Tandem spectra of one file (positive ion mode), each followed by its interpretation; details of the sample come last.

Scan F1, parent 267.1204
strong (>30%): 267.121 [C12H20NaO5+ precursor]
medium (5-30%): 95.049 [C6H7O+ (C6H13NaO4 lost)] 189.128 249.148 249.003 231.138
weak (<5%): 221.116 203.143 175.112 [C12H15O+ (H5NaO4 lost)] 119.086 [C9H11+ (C3H9NaO5 lost)] 161.096 [C11H13O+ (CH7NaO4 lost)] 133.101 [C10H13+ (C2H7NaO5 lost)] 151.076 [C9H11O2+ (C3H9NaO3 lost)] 249.111 107.086 [C8H11+ (C4H9NaO5 lost)] 147.117 [C11H15+ (CH5NaO5 lost)] 179.107 [C11H15O2+ (CH5NaO3 lost)] 203.107
Call: The ion is C12H20NaO5+. Another ion of the same compound would help confirm this. Observed at 369 s.

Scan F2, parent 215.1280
strong (>30%): 133.101 [C10H13+ (CH6O4 lost)] 215.128 [C11H19O4+ precursor] 151.112 [C10H15O+ (CH2O2 + H2O lost)]
medium (5-30%): 109.101 [C8H13+ (C3H6O4 lost)] 91.054 [C7H7+ (C4H12O4 lost)] 161.096 107.086 [C8H11+ (C3H8O4 lost)] 105.070 [C8H9+ (C3H10O4 lost)] 179.107 197.117 81.070 [C6H9+ (C5H10O4 lost)] 123.117 [C9H15+ (C2H4O4 lost)] 143.086
weak (<5%): 93.070 [C7H9+ (C4H10O4 lost)] 119.086 169.122 137.096 117.070
Call: Level 3: C11H18O4 | [M+H]+ | 2-Undecenedioic acid or isomer | O=C(O)C=CCCCCCCCC(=O)O. Compound class: Lipids and lipid-like molecules > Fatty Acyls. Observed at 363 s.

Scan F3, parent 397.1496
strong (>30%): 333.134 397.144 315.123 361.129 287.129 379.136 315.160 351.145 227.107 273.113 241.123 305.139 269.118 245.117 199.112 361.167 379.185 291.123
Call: Not annotated. Observed at 283 s.

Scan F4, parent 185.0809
strong (>30%): 125.060 [C7H9O2+ (C2H4O2 lost)] 97.065 [C6H9O+ (C3H4O3 lost)] 111.044 [C6H7O2+ (C3H6O2 lost)]
medium (5-30%): 153.055 [C8H9O3+ (CH4O lost)] 157.086 [C8H13O3+ (CO lost)]
weak (<5%): 139.075 79.054 84.960 143.070 83.049
Call: The ion is C9H13O4+. Observed at 233 s.

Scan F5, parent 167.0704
strong (>30%): 139.075 [C8H11O2+ (CO lost)] 84.960
medium (5-30%): 167.070 [C9H11O3+ precursor] 111.081 [C7H11O+ (C2O2 lost)] 102.970 107.086 93.070 [C7H9+ (C2H2O3 lost)] 120.981 97.065 [C6H9O+ (C3H2O2 lost)] 149.096 83.086 [C6H11+ (C3O3 lost)] 95.049 [C6H7O+ (C3H4O2 lost)] 109.065 [C7H9O+ (C2H2O2 lost)] 125.060 [C7H9O2+ (C2H2O lost)] 143.997 121.101 121.065 [C8H9O+ (CH2O2 lost)]
weak (<5%): 107.049 [C7H7O+ (C2H4O2 lost)]
Call: The ion is C9H11O3+. Observed at 272 s.

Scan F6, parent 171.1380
strong (>30%): 95.086 [C7H11+ (C3H8O2 lost)]
medium (5-30%): 109.101 [C8H13+ (C2H6O2 lost)] 153.128 [C10H17O+ (H2O lost)] 135.117 [C10H15+ (2 H2O lost)] 93.070 [C7H9+ (C3H10O2 lost)] 107.086 [C8H11+ (C2H8O2 lost)] 171.138 [C10H19O2+ precursor] 81.070 [C6H9+ (C4H10O2 lost)] 97.065 [C6H9O+ (C4H10O lost)] 83.086 [C6H11+ (C4H8O2 lost)] 111.117 [C8H15+ (C2H4O2 lost)]
weak (<5%): 85.065 [C5H9O+ (C5H10O lost)] 79.054 [C6H7+ (C4H12O2 lost)] 111.081 [C7H11O+ (C3H8O lost)] 88.953 100.112
Call: Likely formula C10H18O2 ([M+H]+, ion C10H19O2+). Observed at 386 s.
Structure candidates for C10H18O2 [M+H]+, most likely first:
- 3-propan-2-ylheptane-2,6-dione, CC(=O)CCC(C(C)=O)C(C)C, p=0.12
- delta-Decalactone, CCCCCC1CCCC(=O)O1, p=0.08
- decane-2,9-dione, CC(=O)CCCCCCC(C)=O, p=0.04
- other, p=0.76

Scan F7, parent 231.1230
strong (>30%): 139.075 [C8H11O2+ (C3H8O3 lost)] 167.070 [C9H11O3+ (C2H8O2 lost)]
medium (5-30%): 93.070 [C7H9+ (C4H10O5 lost)] 111.081 [C7H11O+ (C4H8O4 lost)] 121.065 [C8H9O+ (C3H10O4 lost)] 199.097 [C10H15O4+ (CH4O lost)] 171.102 [C9H15O3+ (C2H4O2 lost)]
weak (<5%): 185.081 [C9H13O4+ (C2H6O lost)] 153.091 157.086 83.086
Call: Likely formula C11H18O5 ([M+H]+, ion C11H19O5+). Observed at 376 s.
Structure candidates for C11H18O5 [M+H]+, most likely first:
- dimethyl 4-oxononanedioate, COC(=O)CCCCC(=O)CCC(=O)OC, p=0.15
- other, p=0.85

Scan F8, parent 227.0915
strong (>30%): 167.070 [C9H11O3+ (C2H4O2 lost)] 107.049 [C7H7O+ (C4H8O4 lost)]
medium (5-30%): 153.055 [C8H9O3+ (C3H6O2 lost)]
weak (<5%): 139.076 149.096 191.107
Call: The ion is C11H15O5+. Observed at 234 s.

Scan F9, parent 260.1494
strong (>30%): 179.107 [C11H15O2+ (CH7NO3 lost)] 225.112 [C12H17O4+ (H2O + NH3 lost)] 165.091 [C10H13O2+ (C2H9NO3 lost)] 207.102 [C12H15O3+ (2 H2O + NH3 lost)] 243.123 [C12H19O5+ (NH3 lost)] 161.096 [C11H13O+ (CH9NO4 lost)]
medium (5-30%): 189.091 [C12H13O2+ (H9NO3 lost)] 119.086 [C9H11+ (C3H11NO5 lost)] 147.081 [C10H11O+ (C2H11NO4 lost)] 153.055 99.044 [C5H7O2+ (C7H15NO3 lost)] 109.065 [C7H9O+ (C5H13NO4 lost)] 107.086 [C8H11+ (C4H11NO5 lost)] 133.101 [C10H13+ (C2H9NO5 lost)]
weak (<5%): 79.054 [C6H7+ (C6H15NO5 lost)] 111.044 [C6H7O2+ (C6H15NO3 lost)] 105.070 143.086
Call: Likely formula C12H18O5 ([M+NH4]+, ion C12H22NO5+). Observed at 266 s.

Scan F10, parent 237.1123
strong (>30%): 191.107 [C12H15O2+ (CH2O2 lost)] 219.101 [C13H15O3+ (H2O lost)] 175.076
medium (5-30%): 125.060 237.110 [C13H17O4+ precursor] 173.096 [C12H13O+ (CH2O2 + H2O lost)] 177.091 [C11H13O2+ (C2H4O2 lost)] 145.101 [C11H13+ (C2H4O4 lost)] 163.112 [C11H15O+ (C2H2O3 lost)] 147.081 [C10H11O+ (C3H6O3 lost)] 131.086 [C10H11+ (C3H6O4 lost)] 143.070 149.096 [C10H13O+ (C3H4O3 lost)] 201.091 [C13H13O2+ (2 H2O lost)] 135.117 [C10H15+ (C3H2O4 lost)] 119.086 [C9H11+ (C4H6O4 lost)] 135.080 [C9H11O+ (C4H6O3 lost)] 133.101 [C10H13+ (C3H4O4 lost)]
Call: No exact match. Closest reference: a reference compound, CC(C(=O)O)=C1CCC2(C)CCC(=O)C(C)C2C1=O ([M+H]+ 265.1434), shifted by -28.0313 (-C2H4). Likely C13H16O4, observed as [M+H]+. The link is tentative. Observed at 267 s.

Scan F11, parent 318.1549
strong (>30%): 247.097 [C14H15O4+ (H9NO3 lost)] 265.107 [C14H17O5+ (2 H2O + NH3 lost)] 153.055 [C8H9O3+ (C6H15NO4 lost)] 205.086 [C12H13O3+ (C2H11NO4 lost)]
medium (5-30%): 219.102 [C13H15O3+ (CH9NO4 lost)] 167.070 [C9H11O3+ (C5H13NO4 lost)] 149.060 [C9H9O2+ (C5H15NO5 lost)] 107.049 [C7H7O+] 283.117 [C14H19O6+ (H2O + NH3 lost)] 111.044 [C6H7O2+] 201.091 [C13H13O2+ (CH11NO5 lost)] 229.086 [C14H13O3+ (H11NO4 lost)] 237.112 [C13H17O4+ (CH7NO3 lost)] 187.075 [C12H11O2+ (C2H13NO5 lost)]
weak (<5%): 301.127 121.065 191.106 173.096
Call: Likely formula C14H20O7 ([M+NH4]+, ion C14H24NO7+). Observed at 237 s.

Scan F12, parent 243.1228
strong (>30%): 179.107 [C11H15O2+ (CH2O2 + H2O lost)] 161.096 [C11H13O+ (CH6O4 lost)] 119.086 [C9H11+ (C3H8O5 lost)] 165.091 [C10H13O2+ (C2H6O3 lost)] 207.102 [C12H15O3+ (2 H2O lost)]
medium (5-30%): 225.112 [C12H17O4+ (H2O lost)] 189.091 [C12H13O2+ (3 H2O lost)] 147.081 [C10H11O+ (C2H8O4 lost)] 133.101 [C10H13+ (C2H6O5 lost)] 79.054 [C6H7+ (C6H12O5 lost)] 91.054 [C7H7+ (C5H12O5 lost)] 117.070 [C9H9+ (C3H10O5 lost)] 143.086 [C11H11+ (CH8O5 lost)] 107.086 [C8H11+ (C4H8O5 lost)] 105.070 [C8H9+ (C4H10O5 lost)] 111.044 [C6H7O2+ (C6H12O3 lost)] 123.044 [C7H7O2+ (C5H12O3 lost)]
weak (<5%): 101.023 [C4H5O3+ (C8H14O2 lost)]
Call: The ion is C12H19O5+. Co-elutes with F9, which gives this ion as a fragment: possibly formed in the source. Observed at 266 s.

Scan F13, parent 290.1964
strong (>30%): 177.128 [C12H17O+ (C2H11NO4 lost)] 209.154 [C13H21O2+ (CH7NO3 lost)] 255.159 [C14H23O4+ (H2O + NH3 lost)] 159.117 [C12H15+ (C2H13NO5 lost)] 223.133 [C13H19O3+ (CH9NO2 lost)]
medium (5-30%): 237.149 [C14H21O3+ (2 H2O + NH3 lost)] 205.123 [C13H17O2+ (CH11NO3 lost)] 195.138 [C12H19O2+ (C2H9NO3 lost)] 111.044 [C6H7O2+ (C8H21NO3 lost)] 81.070 [C6H9+] 135.117 [C10H15+ (C4H13NO5 lost)] 149.133 [C11H17+ (C3H11NO5 lost)] 95.086 [C7H11+ (C7H17NO5 lost)] 125.060 [C7H9O2+ (C7H19NO3 lost)] 139.076 [C8H11O2+ (C6H17NO3 lost)] 228.232 93.070 [C7H9+ (C7H19NO5 lost)] 181.159 [C12H21O+ (C2H7NO4 lost)]
Call: The ion is C14H28NO5+. Observed at 447 s.

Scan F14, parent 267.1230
strong (>30%): 249.112 [C14H17O4+ (H2O lost)] 267.122 [C14H19O5+ precursor] 231.102 [C14H15O3+ (2 H2O lost)] 203.107 [C13H15O2+ (CH2O2 + H2O lost)] 221.116 125.060 [C7H9O2+ (C7H10O3 lost)] 161.096 [C11H13O+ (C3H6O4 lost)] 149.060 [C9H9O2+ (C5H10O3 lost)]
medium (5-30%): 189.091 [C12H13O2+ (C2H6O3 lost)] 111.044 [C6H7O2+ (C8H12O3 lost)] 133.101 [C10H13+ (C4H6O5 lost)] 175.112 [C12H15O+ (C2H4O4 lost)] 153.055 [C8H9O3+ (C6H10O2 lost)] 207.101 [C12H15O3+ (C2H4O2 lost)] 185.096 [C13H13O+ (CH6O4 lost)] 213.091 [C14H13O2+ (3 H2O lost)] 105.070 [C8H9+ (C6H10O5 lost)] 157.101 [C12H13+ (C2H6O5 lost)]
Call: The ion is C14H19O5+. Observed at 263 s.

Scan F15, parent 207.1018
strong (>30%): 149.060 [C9H9O2+ (C3H6O lost)]
medium (5-30%): 121.065 [C8H9O+ (C4H6O2 lost)] 207.100 [C12H15O3+ precursor] 161.096 [C11H13O+ (CH2O2 lost)] 189.091 [C12H13O2+ (H2O lost)] 147.081 [C10H11O+ (C2H4O2 lost)] 165.091 99.044
weak (<5%): 119.086 [C9H11+ (C3H4O3 lost)] 143.086 [C11H11+ (CH2O2 + H2O lost)] 91.054 [C7H7+ (C5H8O3 lost)] 105.070 95.049 [C6H7O+ (C6H8O2 lost)] 179.106
Call: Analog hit: 4-hydroxy-6-(4-hydroxyphenyl)hexa-3,5-dien-2-one | CC(=O)C=C(O)C=Cc1ccc(O)cc1 | [M+H]+ | delta +2.0157 | +H2. So [M+H]+ of C12H14O3. The link is tentative. Observed at 236 s.

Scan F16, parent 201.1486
strong (>30%): 95.086 [C7H11+ (C4H10O3 lost)] 81.070 [C6H9+ (C5H12O3 lost)] 137.133 [C10H17+ (CH2O2 + H2O lost)] 201.148 [C11H21O3+ precursor] 147.117 [C11H15+ (3 H2O lost)] 83.086 [C6H11+ (C5H10O3 lost)] 107.086 [C8H11+ (C3H10O3 lost)]
medium (5-30%): 97.101 [C7H13+ (C4H8O3 lost)] 105.070 [C8H9+ (C3H12O3 lost)] 79.054 [C6H7+ (C5H14O3 lost)] 121.101 [C9H13+ (C2H8O3 lost)] 155.143 [C10H19O+ (CH2O2 lost)] 119.086 [C9H11+ (C2H10O3 lost)] 91.054 [C7H7+ (C4H14O3 lost)] 165.128 [C11H17O+ (2 H2O lost)] 85.065 [C5H9O+ (C6H12O2 lost)] 183.138 [C11H19O2+ (H2O lost)]
weak (<5%): 123.081
Call: Level 3: related to the [M+H-H2O]+ ion of Brassylic acid, O=C(O)CCCCCCCCCCCC(=O)O, with -C2H2 (-26.0157 Da). That gives C11H21O3+. The scaffold is a hypothesis. Observed at 441 s.

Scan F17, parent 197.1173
strong (>30%): 121.065 [C8H9O+ (C3H8O2 lost)] 137.096 [C9H13O+ (C2H4O2 lost)] 179.107 [C11H15O2+ (H2O lost)] 133.101 [C10H13+ (CH2O2 + H2O lost)] 151.112 [C10H15O+ (CH2O2 lost)] 165.091 [C10H13O2+ (CH4O lost)] 123.080 [C8H11O+ (C3H6O2 lost)] 197.117 [C11H17O3+ precursor]
medium (5-30%): 105.070 [C8H9+ (C3H8O3 lost)] 119.086 [C9H11+ (C2H6O3 lost)] 109.101 [C8H13+ (C3H4O3 lost)] 91.054 [C7H7+ (C4H10O3 lost)] 161.096 [C11H13O+ (2 H2O lost)] 93.070 [C7H9+ (C4H8O3 lost)] 95.086 [C7H11+ (C4H6O3 lost)] 79.054 [C6H7+ (C5H10O3 lost)] 81.070 [C6H9+ (C5H8O3 lost)] 107.086 [C8H11+ (C3H6O3 lost)]
Call: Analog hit: Methyl jasmonate | CCC=CCC1C(=O)CCC1CC(=O)OC | [M+H]+ | delta -28.0313 | -C2H4. So [M+H]+ of C11H16O3. Treat the relationship as a lead only. Observed at 336 s.

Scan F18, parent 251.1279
strong (>30%): 205.122 [C13H17O2+ (CH2O2 lost)] 233.117 [C14H17O3+ (H2O lost)] 251.126 [C14H19O4+ precursor] 149.060 187.112 [C13H15O+ (CH2O2 + H2O lost)]
medium (5-30%): 191.107 [C12H15O2+ (C2H4O2 lost)] 145.101 [C11H13+ (C3H6O4 lost)] 159.117 [C12H15+ (C2H4O4 lost)] 125.060 81.070 [C6H9+ (C8H10O4 lost)] 215.107 [C14H15O2+ (2 H2O lost)] 177.127 [C12H17O+ (C2H2O3 lost)] 163.112 [C11H15O+ (C3H4O3 lost)] 169.101 [C13H13+ (CH6O4 lost)] 173.096 [C12H13O+ (C2H6O3 lost)] 105.070 [C8H9+ (C6H10O4 lost)] 121.065 [C8H9O+ (C6H10O3 lost)] 149.096 [C10H13O+ (C4H6O3 lost)]
Call: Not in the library, but it fragments like a known compound (CC(C(=O)O)=C1CCC2(C)CCC(=O)C(C)C2C1=O) offset by -14.0157 = -CH2. So [M+H]+ of C14H18O4. Probably one CH2 fewer (demethylated form or lower homolog); the site is not known. The formula is firmer than the structure. Observed at 308 s.

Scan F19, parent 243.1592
strong (>30%): 207.138 [C13H19O2+ (2 H2O lost)] 161.133 [C12H17+ (CH6O4 lost)] 183.138 [C11H19O2+ (C2H4O2 lost)]
medium (5-30%): 211.133 [C12H19O3+ (CH4O lost)] 225.149 [C13H21O3+ (H2O lost)] 243.159 [C13H23O4+ precursor] 179.143 [C12H19O+ (CH2O2 + H2O lost)] 147.117 [C11H15+ (C2H8O4 lost)] 119.086 [C9H11+ (C4H12O4 lost)] 189.128 [C13H17O+ (3 H2O lost)] 133.101 [C10H13+ (C3H10O4 lost)] 165.128 [C11H17O+ (C2H6O3 lost)] 171.117 [C13H15+ (H8O4 lost)] 105.070 [C8H9+ (C5H14O4 lost)] 95.086 [C7H11+ (C6H12O4 lost)] 81.070 [C6H9+ (C7H14O4 lost)] 123.081 [C8H11O+ (C5H12O3 lost)] 107.086 [C8H11+ (C5H12O4 lost)]
Call: Likely formula C13H22O4 ([M+H]+, ion C13H23O4+). Observed at 445 s.

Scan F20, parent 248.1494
strong (>30%): 167.107 [C10H15O2+ (CH7NO3 lost)] 213.112 [C11H17O4+ (H2O + NH3 lost)] 195.102 [C11H15O3+ (2 H2O + NH3 lost)]
medium (5-30%): 149.096 [C10H13O+ (CH9NO4 lost)] 177.091 [C11H13O2+ (H9NO3 lost)] 139.112 [C9H15O+ (C2H7NO4 lost)]
weak (<5%): 121.101 [C9H13+ (C2H9NO5 lost)] 95.086 [C7H11+ (C4H11NO5 lost)] 111.044 [C6H7O2+ (C5H15NO3 lost)] 203.126 133.101 [C10H13+ (CH9NO5 lost)] 107.086 [C8H11+ (C3H11NO5 lost)]
Call: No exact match. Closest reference: 4-Oxododecanedioic acid, O=C(O)CCCCCCCC(=O)CCC(=O)O ([M+NH4]+ 262.1649), shifted by -14.0157 (-CH2). Ion C11H22NO5+, neutral C11H18O5. Treat the relationship as a lead only. Observed at 301 s.

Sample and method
Source given for the study: environmental samples
Instrument: Q Exactive
Method: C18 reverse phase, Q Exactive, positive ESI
Extract: solid phase extraction (PPL), methanol
Material: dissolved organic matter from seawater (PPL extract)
Study: Lab ETNP 2017 and 2018
Keywords: DOM, marine metabolomes
